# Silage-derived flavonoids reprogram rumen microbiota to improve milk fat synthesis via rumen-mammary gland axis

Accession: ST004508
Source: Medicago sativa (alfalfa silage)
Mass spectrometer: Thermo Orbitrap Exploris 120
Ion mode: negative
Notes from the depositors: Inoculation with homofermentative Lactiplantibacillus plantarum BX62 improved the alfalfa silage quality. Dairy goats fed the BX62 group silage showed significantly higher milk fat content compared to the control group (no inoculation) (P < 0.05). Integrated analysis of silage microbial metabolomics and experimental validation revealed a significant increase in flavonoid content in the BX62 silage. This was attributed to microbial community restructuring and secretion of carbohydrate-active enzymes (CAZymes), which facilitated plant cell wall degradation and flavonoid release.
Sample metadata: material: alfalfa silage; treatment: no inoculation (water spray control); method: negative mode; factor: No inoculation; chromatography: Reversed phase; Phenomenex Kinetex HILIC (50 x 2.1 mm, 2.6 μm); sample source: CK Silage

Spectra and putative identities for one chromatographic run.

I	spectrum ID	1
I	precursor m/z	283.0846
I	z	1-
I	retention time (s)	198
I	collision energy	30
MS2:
96.9597 100 (HO4S-)
283.0859 31 (precursor)
203.1278 9 (C10H19O4- (SO3 lost))
223.1333 5
59.0137 3
END
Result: Likely formula C10H20O7S ([M-H]-, ion C10H19O7S-). Confidence 0.98.

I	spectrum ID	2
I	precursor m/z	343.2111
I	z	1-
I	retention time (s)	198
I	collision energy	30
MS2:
343.2112 100 (precursor)
171.1020 28 (C9H15O3-)
201.1125 23 (C10H17O4-)
135.0811 14 (C9H11O-)
83.0500 7 (C5H7O-)
285.1696 7 (C15H25O5- (C3H6O lost))
249.1488 6 (C15H21O3- (C3H10O3 lost))
229.1436 6 (C12H21O4-)
209.1175 6 (C12H17O3-)
153.0915 5 (C9H13O2-)
255.1592 5 (C14H23O4- (C4H8O2 lost))
95.0498 5 (C6H7O-)
325.2033 4
237.1488 4 (C14H21O3-)
97.0656 4 (C6H9O-)
211.1331 3 (C12H19O3-)
123.0810 3 (C8H11O-)
289.1795 3 (C18H25O3- (3 H2O lost))
71.0501 2 (C4H7O-)
307.1908 2 (C18H27O4- (2 H2O lost))
87.0447 2 (C4H7O2-)
267.1584 2 (C15H23O4- (C3H8O2 lost))
172.1056 2
59.0137 2 (C2H3O2-)
106.0418 2
202.1164 2
69.0343 1 (C4H5O-)
57.0344 1 (C3H5O-)
END
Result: Composition C18H31O6-; not identified further. Confidence 1.00.

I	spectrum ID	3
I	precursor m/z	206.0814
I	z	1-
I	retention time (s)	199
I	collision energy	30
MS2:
164.0711 100 (C9H10NO2- (C2H2O lost))
206.0815 51 (precursor)
58.0296 34 (C2H4NO-)
91.0550 31 (C7H7-)
147.0446 30 (C9H7O2- (C2H5NO lost))
70.0296 15 (C3H4NO-)
59.0136 8
165.0742 7
163.1121 6
165.0549 3
END
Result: [M-H]- of N-acetylphenylalanine (C11H13NO3); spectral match. CC(=O)NC(Cc1ccccc1)C(=O)O

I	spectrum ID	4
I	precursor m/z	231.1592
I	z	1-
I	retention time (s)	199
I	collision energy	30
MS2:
231.1591 100 (precursor)
213.1489 4 (C12H21O3- (H2O lost))
171.1021 3 (C9H15O3- (C3H8O lost))
229.1438 3
127.1125 1 (C8H15O-)
214.1526 1
59.0136 1 (C2H3O2-)
57.0344 1 (C3H5O-)
172.1054 1
END
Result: Composition C12H23O4-; not identified further. Confidence 1.00.

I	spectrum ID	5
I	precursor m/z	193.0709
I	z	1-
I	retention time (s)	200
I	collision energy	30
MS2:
161.0449 100 (C6H9O5- (CH4O lost))
193.0705 68 (precursor)
101.0241 57 (C4H5O3- (C3H8O3 lost))
73.0293 37 (C3H5O2-)
85.0292 33 (C4H5O2-)
59.0136 27 (C2H3O2-)
99.0084 26 (C4H3O3- (C3H10O3 lost))
87.0085 24 (C3H3O3-)
141.0189 17 (C6H5O4- (CH8O2 lost))
71.0136 17 (C3H3O2-)
125.0240 17 (C6H5O3- (CH8O3 lost))
97.0292 15 (C5H5O2- (C2H8O4 lost))
83.0136 11 (C4H3O2-)
155.0344 10
134.0370 10
113.0240 9 (C5H5O3- (C2H8O3 lost))
44.9981 9
69.0344 7 (C4H5O-)
178.0266 6
81.0344 5 (C5H5O-)
162.0484 4
91.0550 4
159.0293 4 (C6H7O5- (CH6O lost))
175.0605 4 (C7H11O5- (H2O lost))
57.0344 4 (C3H5O-)
89.0242 4
191.0553 4
95.0136 3 (C5H3O2- (C2H10O4 lost))
END
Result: Level 3: C7H14O6 | [M-H]- | Quebrachitol or isomer | C1(O)C(O)C(O)C(O)C(O)C1OC

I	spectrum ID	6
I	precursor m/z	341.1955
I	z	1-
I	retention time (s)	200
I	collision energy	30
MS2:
341.1954 100 (precursor)
171.1020 70 (C9H15O3-)
201.1124 58 (C10H17O4-)
111.0448 53 (C6H7O2-)
151.0758 40 (C9H11O2-)
209.1175 37 (C12H17O3-)
169.0864 23 (C9H13O3-)
323.1853 22 (C18H27O5- (H2O lost))
305.1744 21 (C18H25O4- (2 H2O lost))
235.1331 21 (C14H19O3-)
139.0760 20 (C8H11O2-)
223.1330 20 (C13H19O3-)
197.1176 19 (C11H17O3-)
130.0868 18
83.0499 15 (C5H7O-)
185.1176 14 (C10H17O3-)
59.0136 14 (C2H3O2-)
265.1437 14 (C15H21O4- (C3H8O2 lost))
213.1126 12 (C11H17O4-)
287.1646 10 (C18H23O3- (3 H2O lost))
253.1432 10 (C14H21O4- (C4H8O2 lost))
125.0967 9 (C8H13O-)
81.0343 9 (C5H5O-)
95.0499 9 (C6H7O-)
93.0343 9 (C6H5O-)
71.0500 9 (C4H7O-)
247.1330 8 (C15H19O3- (C3H10O3 lost))
227.1278 8 (C12H19O4-)
END
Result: Likely formula C18H30O6 ([M-H]-, ion C18H29O6-). Confidence 0.99.

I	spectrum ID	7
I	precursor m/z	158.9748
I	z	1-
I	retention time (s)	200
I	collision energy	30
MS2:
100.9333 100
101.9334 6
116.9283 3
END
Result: No annotation.

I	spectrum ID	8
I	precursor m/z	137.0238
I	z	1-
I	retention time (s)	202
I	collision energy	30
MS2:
93.0342 100 (C6H5O- (CO2 lost))
137.0239 89 (precursor)
94.0375 3
END
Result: Likely formula C7H6O3 ([M-H]-, ion C7H5O3-). Confidence 0.99.
Possible structures for C7H6O3 [M-H]- (probability): Salicylic acid, O=C(O)c1ccccc1O (26%); 4-Hydroxybenzoic acid, O=C(O)c1ccc(O)cc1 (18%); O=C(O)C1=CC(=CO)C=C1 (5%); none of these (51%)

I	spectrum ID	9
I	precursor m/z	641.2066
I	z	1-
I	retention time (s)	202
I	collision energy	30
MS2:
641.2059 100 (precursor)
399.0917 42 (C17H19O11-)
152.0110 41 (C7H4O4-•)
417.1022 32 (C17H21O12-)
459.1130 12 (C19H23O13-)
623.1960 10 (C29H35O15- (H2O lost))
579.2068 5 (C28H35O13- (CH2O3 lost))
400.0949 4
108.0214 4 (C6H4O2-•)
109.0291 4 (C6H5O2-)
197.1177 4 (C11H17O3-)
153.0181 4 (C7H5O4-)
597.2170 4 (C28H37O14- (CO2 lost))
418.1053 3
241.0705 3 (C11H13O6-)
163.0395 2 (C9H7O3-)
285.0607 2 (C12H13O8-)
581.1835 2
624.1992 2
241.1069 2
179.1080 1
181.0865 1
460.1160 1
END
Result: Likely formula C29H38O16 ([M-H]-, ion C29H37O16-). Confidence 0.99.

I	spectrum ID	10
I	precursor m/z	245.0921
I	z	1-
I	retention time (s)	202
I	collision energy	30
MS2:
203.0818 100 (C11H11N2O2- (C2H2O lost))
245.0919 73 (precursor)
74.0245 73 (C2H4NO2-)
116.0349 43 (C4H6NO3-)
72.0452 20 (C3H6NO-)
58.0296 18 (C2H4NO-)
98.0244 17 (C4H4NO2-)
116.0503 16 (C8H6N-)
59.0136 15
201.1028 13 (C12H13N2O- (CO2 lost))
227.1282 10
204.0854 8
184.1056 7
113.0605 6
159.0926 5 (C10H11N2- (C3H2O3 lost))
209.1183 4
142.0656 4 (C10H8N-)
226.1155 3
183.1386 3
182.1258 3
185.1192 3
130.0658 3 (C9H8N-)
END
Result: [M-H]- of C13H14N2O3. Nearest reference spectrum N-Acetyltryptophan, CC(=O)NC(Cc1c[nH]c2ccccc12)C(=O)O; the fit is partial, so an isomer is as likely.

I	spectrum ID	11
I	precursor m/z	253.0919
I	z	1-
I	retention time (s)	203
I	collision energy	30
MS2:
59.0136 100 (C2H3O2-)
121.0290 62 (C7H5O2-)
103.0033 42 (C3H3O4-)
87.0084 39 (C3H3O3-)
130.9981 21 (C4H3O5-)
193.0707 4
208.0967 4
235.1329 3
END
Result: Composition C9H17O8-; not identified further. Confidence 0.99.
Possible structures for C7H14O6 [M+CH3COO]- (probability): Quebrachitol, COC1C(O)C(O)C(O)C(O)C1O (10%); Methyl beta-galactoside, COC1OC(CO)C(O)C(O)C1O (4%); none of these (86%)

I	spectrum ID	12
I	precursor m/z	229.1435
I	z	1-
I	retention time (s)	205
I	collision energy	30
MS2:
229.1435 100 (precursor)
211.1332 19 (C12H19O3- (H2O lost))
169.1227 11 (C10H17O2- (C2H4O2 lost))
193.1227 8 (C12H17O2- (2 H2O lost))
59.0136 8 (C2H3O2-)
181.1226 5 (C11H17O2- (CH4O2 lost))
199.1333 4 (C11H19O3- (CH2O lost))
212.1363 2
130.0870 2
227.1280 1
167.1428 1 (C11H19O- (CH2O3 lost))
183.1386 1 (C11H19O2- (CH2O2 lost))
149.1329 1 (C11H17- (CH4O4 lost))
194.1268 1
170.1262 1
185.1177 1
197.0807 1
212.0921 1
186.0560 1
182.1263 1
168.1024 1
END
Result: Composition C12H21O4-; not identified further. Confidence 1.00.

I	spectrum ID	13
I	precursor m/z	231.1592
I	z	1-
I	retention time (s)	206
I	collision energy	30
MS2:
231.1591 100 (precursor)
185.1176 5 (C10H17O3- (C2H6O lost))
213.1494 3 (C12H21O3- (H2O lost))
59.0136 2 (C2H3O2-)
183.1386 2 (C11H19O2- (CH4O2 lost))
169.1226 2 (C10H17O2- (C2H6O2 lost))
141.1280 1 (C9H17O- (C3H6O3 lost))
211.1331 1
212.1369 1
130.0875 1
END
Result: Composition C12H23O4-; not identified further. Confidence 1.00.

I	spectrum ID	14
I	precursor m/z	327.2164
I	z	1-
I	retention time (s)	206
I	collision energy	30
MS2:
327.2165 100 (precursor)
283.1904 24 (C16H27O4- (C2H4O lost))
265.1800 11 (C16H25O3- (C2H6O2 lost))
171.1021 10 (C9H15O3-)
273.1850 8 (C18H25O2- (3 H2O lost))
309.2061 8 (C18H29O4- (H2O lost))
291.1953 7 (C18H27O3- (2 H2O lost))
85.0292 6
225.1489 3
284.1934 3
129.0189 3
237.1850 3 (C15H25O2- (C3H6O3 lost))
119.0861 2 (C9H11-)
137.0968 2 (C9H13O-)
266.1819 2
299.0543 2
251.1639 2
111.0812 1 (C7H11O-)
247.1693 1 (C16H23O2- (C2H8O3 lost))
111.0083 1
310.2086 1
274.1887 1
263.2013 1 (C17H27O2- (CH2O2 + H2O lost))
59.0136 1 (C2H3O2-)
57.0344 1
292.1978 1
192.0652 1
205.0348 1
END
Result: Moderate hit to 9-epi-9-F1t-PhytoP, CCC1C(O)CC(O)C1C=CC(O)CCCCCCCC(=O)O; C18H32O5 as [M-H]-. The formula is firmer than the structure. Chain isomers are possible.

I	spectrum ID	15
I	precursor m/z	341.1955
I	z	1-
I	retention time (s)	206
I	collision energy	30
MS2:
341.1968 100 (precursor)
209.1176 51 (C12H17O3-)
171.1021 40 (C9H15O3-)
235.1331 36 (C14H19O3-)
96.9598 33
201.1125 32 (C10H17O4-)
323.1875 24
265.1435 17 (C15H21O4- (C3H8O2 lost))
247.1331 16 (C15H19O3- (C3H10O3 lost))
197.1176 15 (C11H17O3-)
305.1749 14 (C18H25O4- (2 H2O lost))
125.0967 14 (C8H13O-)
185.1177 13 (C10H17O3-)
223.1334 13 (C13H19O3-)
59.0136 12 (C2H3O2-)
139.0760 11 (C8H11O2-)
279.1962 10 (C17H27O3- (CH2O3 lost))
83.0500 9 (C5H7O-)
253.1439 9 (C14H21O4- (C4H8O2 lost))
213.1125 8 (C11H17O4-)
113.0604 8 (C6H9O2-)
151.0758 8 (C9H11O2-)
95.0499 8 (C6H7O-)
287.1640 8 (C18H23O3- (3 H2O lost))
121.0290 7 (C7H5O2-)
130.0867 7
73.0293 6 (C3H5O2-)
131.0456 6
END
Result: Composition C18H29O6-; not identified further. Confidence 0.93.

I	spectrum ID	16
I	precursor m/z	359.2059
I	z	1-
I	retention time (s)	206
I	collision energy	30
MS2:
359.2074 100 (precursor)
209.1175 28 (C12H17O3-)
287.1486 18 (C14H23O6- (C4H8O lost))
227.1281 15 (C12H19O4-)
59.0136 15 (C2H3O2-)
197.1174 11 (C11H17O3-)
223.1331 10 (C13H19O3-)
235.1330 10
171.1020 9 (C9H15O3-)
125.0967 9 (C8H13O-)
229.1799 9 (C13H25O3-)
201.1124 8 (C10H17O4-)
65.0394 8 (C5H5-)
341.1985 7
221.1176 7
83.0500 6 (C5H7O-)
89.0241 6 (C3H5O3-)
113.0240 5 (C5H5O3-)
243.1227 4 (C12H19O5-)
187.0968 4 (C9H15O4-)
185.1178 4 (C10H17O3-)
93.0706 4 (C7H9-)
241.1450 4
269.1386 4 (C14H21O5- (C4H10O2 lost))
259.1895 3
225.1498 3
74.0245 3
271.1539 3 (C14H23O5- (C4H8O2 lost))
END
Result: Composition C18H31O7-; not identified further. Confidence 0.99.

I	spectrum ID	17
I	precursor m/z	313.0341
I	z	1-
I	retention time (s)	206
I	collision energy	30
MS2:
313.0338 100 (precursor)
285.0392 83 (C15H9O6- (CO lost))
270.0158 45
226.0264 12
242.0213 10
286.0427 10
298.0469 6
300.0260 6
59.0136 6
271.0199 5
202.0263 5
197.1172 5
158.1180 4
299.0167 4
89.0240 4
241.1072 3
198.0319 3
END
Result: Likely formula C16H10O7 ([M-H]-, ion C16H9O7-). Confidence 0.99.

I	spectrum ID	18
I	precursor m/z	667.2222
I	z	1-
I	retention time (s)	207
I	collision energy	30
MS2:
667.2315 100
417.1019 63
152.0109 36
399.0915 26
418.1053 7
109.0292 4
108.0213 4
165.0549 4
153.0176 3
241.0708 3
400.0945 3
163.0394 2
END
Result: No confident match or formula.

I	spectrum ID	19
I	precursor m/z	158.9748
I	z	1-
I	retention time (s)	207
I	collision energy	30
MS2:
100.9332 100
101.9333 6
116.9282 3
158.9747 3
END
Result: Unassigned.

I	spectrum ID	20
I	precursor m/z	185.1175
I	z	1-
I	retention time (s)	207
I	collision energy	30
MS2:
185.1176 100 (precursor)
167.1071 10 (C10H15O2- (H2O lost))
155.1073 8 (C9H15O2- (CH2O lost))
127.0760 3 (C7H11O2- (C3H6O lost))
141.0916 2 (C8H13O2- (C2H4O lost))
139.1121 2 (C9H15O- (CH2O2 lost))
59.0136 2 (C2H3O2-)
57.0343 2 (C3H5O-)
141.1282 1 (C9H17O- (CO2 lost))
156.1106 1
71.0500 1 (C4H7O-)
149.0968 1 (C10H13O- (2 H2O lost))
113.0603 1 (C6H9O2- (C4H8O lost))
96.9597 1
168.1105 1
85.0292 1 (C4H5O2-)
114.0555 1
109.0656 1 (C7H9O- (C3H8O2 lost))
END
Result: Composition C10H17O3-; not identified further. Possibly formed in the source. Confidence 1.00.

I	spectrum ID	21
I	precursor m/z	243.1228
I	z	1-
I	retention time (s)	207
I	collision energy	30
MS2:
243.1230 100 (precursor)
199.1332 96 (C11H19O3- (CO2 lost))
181.1228 18 (C11H17O2- (CH2O3 lost))
200.1368 8
225.1126 8 (C12H17O4- (H2O lost))
59.0136 8 (C2H3O2-)
197.1176 6 (C11H17O3- (CH2O2 lost))
198.1214 4
END
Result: Composition C12H19O5-; not identified further. Confidence 1.00.

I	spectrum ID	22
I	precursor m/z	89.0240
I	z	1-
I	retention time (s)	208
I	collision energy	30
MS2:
89.0241 100 (precursor)
43.0188 18 (C2H3O- (CH2O2 lost))
41.0032 2 (C2HO- (CH4O2 lost))
71.0136 1 (C3H3O2- (H2O lost))
87.0088 1
60.9929 1
END
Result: Composition C3H5O3-; not identified further. Confidence 1.00.
